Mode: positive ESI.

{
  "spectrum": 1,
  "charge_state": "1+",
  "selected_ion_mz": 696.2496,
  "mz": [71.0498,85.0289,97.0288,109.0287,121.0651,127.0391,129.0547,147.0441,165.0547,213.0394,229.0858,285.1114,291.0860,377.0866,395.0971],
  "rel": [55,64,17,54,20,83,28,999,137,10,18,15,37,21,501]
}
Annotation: Likely formula C32H38O16 ([M+NH4]+, ion C32H42NO16+). Likely class: Cinnamic acids and derivatives. Estimated probability 0.99. It comes off at 5.1 min.
Peaks:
- 71.0498 = C4H7O+
- 85.0289 = C4H5O2+
- 109.0287 = C6H5O2+
- 127.0391 = C6H7O3+
- 147.0441 = C9H7O2+
- 165.0547 = C9H9O3+
- 395.0971 = C18H19O10+

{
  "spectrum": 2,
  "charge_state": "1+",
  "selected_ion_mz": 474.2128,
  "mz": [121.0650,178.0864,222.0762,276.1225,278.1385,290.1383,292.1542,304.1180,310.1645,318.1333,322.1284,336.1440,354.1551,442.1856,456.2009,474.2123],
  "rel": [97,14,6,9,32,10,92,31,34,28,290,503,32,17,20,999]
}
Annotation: Best ion formula, uncertain: C25H32NO8+. Estimated probability 0.59. It comes off at 5.2 min.
Peaks:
- 121.0650 = C8H9O+
- 278.1385 = C15H20NO4+
- 292.1542 = C16H22NO4+
- 304.1180 = C16H18NO5+
- 310.1645 = C16H24NO5+
- 318.1333 = C17H20NO5+
- 322.1284 = C16H20NO6+
- 336.1440 = C17H22NO6+
- 354.1551 = C17H24NO7+
- 474.2123 = precursor

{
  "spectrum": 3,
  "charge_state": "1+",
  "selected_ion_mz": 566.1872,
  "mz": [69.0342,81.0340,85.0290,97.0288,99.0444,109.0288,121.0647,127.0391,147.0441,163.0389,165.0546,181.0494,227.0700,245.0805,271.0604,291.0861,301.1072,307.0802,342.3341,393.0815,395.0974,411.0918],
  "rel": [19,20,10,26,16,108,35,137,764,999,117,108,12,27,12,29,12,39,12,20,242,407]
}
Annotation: Likely formula C26H28O13 ([M+NH4]+, ion C26H32NO13+). Likely class: Cinnamic acids and derivatives. Estimated probability 0.99. It comes off at 5.1 min.
Peaks:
- 109.0288 = C6H5O2+
- 127.0391 = C6H7O3+
- 147.0441 = C9H7O2+
- 163.0389 = C9H7O3+
- 165.0546 = C9H9O3+
- 181.0494 = C9H9O4+
- 395.0974 = C18H19O10+
- 411.0918 = C18H19O11+

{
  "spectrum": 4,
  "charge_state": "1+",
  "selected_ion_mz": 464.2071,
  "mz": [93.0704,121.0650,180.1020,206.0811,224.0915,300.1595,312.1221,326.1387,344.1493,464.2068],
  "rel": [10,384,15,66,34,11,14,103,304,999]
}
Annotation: Best ion formula, uncertain: C27H30NO6+. Estimated probability 0.65. It comes off at 5.1 min.
Peaks:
- 121.0650 = C8H9O+
- 206.0811 = C11H12NO3+
- 224.0915 = C11H14NO4+
- 326.1387 = C19H20NO4+
- 344.1493 = C19H22NO5+
- 464.2068 = precursor

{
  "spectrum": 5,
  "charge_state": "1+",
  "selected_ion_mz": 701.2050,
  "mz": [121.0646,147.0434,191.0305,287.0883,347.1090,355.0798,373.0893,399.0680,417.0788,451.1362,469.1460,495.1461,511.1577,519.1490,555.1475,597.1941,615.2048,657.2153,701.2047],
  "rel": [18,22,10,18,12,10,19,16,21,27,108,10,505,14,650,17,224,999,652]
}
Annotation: Likely formula C32H38O16 ([M+Na]+, ion C32H38NaO16+). Estimated probability 0.98. It comes off at 5.1 min.
Peaks:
- 469.1460 = C23H26NaO9+
- 511.1577 = C25H28NaO10+
- 555.1475 = C26H28NaO12+
- 615.2048 = C29H36NaO13+
- 657.2153 = C31H38NaO14+
- 701.2047 = precursor

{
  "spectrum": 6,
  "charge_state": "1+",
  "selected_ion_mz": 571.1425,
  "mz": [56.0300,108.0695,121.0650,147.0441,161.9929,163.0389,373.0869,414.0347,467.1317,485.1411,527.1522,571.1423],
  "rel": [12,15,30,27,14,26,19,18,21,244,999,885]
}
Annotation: Likely formula C26H28O13 ([M+Na]+, ion C26H28NaO13+). Estimated probability 0.99. It comes off at 5.1 min.
Peaks:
- 485.1411 = C23H26NaO10+
- 527.1522 = C25H28NaO11+
- 571.1423 = precursor

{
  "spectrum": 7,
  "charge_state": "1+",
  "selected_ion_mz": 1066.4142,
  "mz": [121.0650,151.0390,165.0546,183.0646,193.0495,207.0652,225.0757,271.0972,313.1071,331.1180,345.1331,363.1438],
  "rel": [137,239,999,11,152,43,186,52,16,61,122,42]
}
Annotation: Likely formula C25H32O12 ([2M+NH4]+, ion C50H68NO24+). Likely class: Prenol lipids. Another ion of the same compound would help confirm this. Estimated probability 0.91. It comes off at 5.1 min.
Peaks:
- 121.0650 = C8H9O+
- 151.0390 = C8H7O3+
- 165.0546 = C9H9O3+
- 193.0495 = C10H9O4+
- 207.0652 = C11H11O4+
- 225.0757 = C11H13O5+
- 271.0972 = C16H15O4+
- 331.1180 = C18H19O6+
- 345.1331 = C19H21O6+
- 363.1438 = C19H23O7+

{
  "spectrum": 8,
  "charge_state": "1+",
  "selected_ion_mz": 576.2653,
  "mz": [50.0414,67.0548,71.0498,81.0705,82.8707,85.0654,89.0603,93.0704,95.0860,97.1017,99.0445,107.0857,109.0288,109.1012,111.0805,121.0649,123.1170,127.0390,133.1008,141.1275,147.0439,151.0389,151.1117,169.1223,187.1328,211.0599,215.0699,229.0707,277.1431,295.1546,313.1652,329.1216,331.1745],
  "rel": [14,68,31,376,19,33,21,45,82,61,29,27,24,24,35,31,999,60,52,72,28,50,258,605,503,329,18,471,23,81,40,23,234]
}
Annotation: Likely formula C26H38O13 ([M+NH4]+, ion C26H42NO13+). Estimated probability 0.98. It comes off at 5.2 min.
Peaks:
- 67.0548 = C5H7+
- 81.0705 = C6H9+
- 93.0704 = C7H9+
- 95.0860 = C7H11+
- 97.1017 = C7H13+
- 123.1170 = C9H15+
- 127.0390 = C6H7O3+
- 133.1008 = C10H13+
- 141.1275 = C9H17O+
- 151.0389 = C8H7O3+
- 151.1117 = C10H15O+
- 169.1223 = C10H17O2+
- 187.1328 = C10H19O3+
- 211.0599 = C10H11O5+
- 229.0707 = C10H13O6+
- 295.1546 = C16H23O5+
- 313.1652 = C16H25O6+
- 331.1745 = C16H27O7+

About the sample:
Source: Osmanthus fragrans
Instrument: Orbitrap Fusion
Setting: botanical garden, adult live plants
Material: leaf
Study: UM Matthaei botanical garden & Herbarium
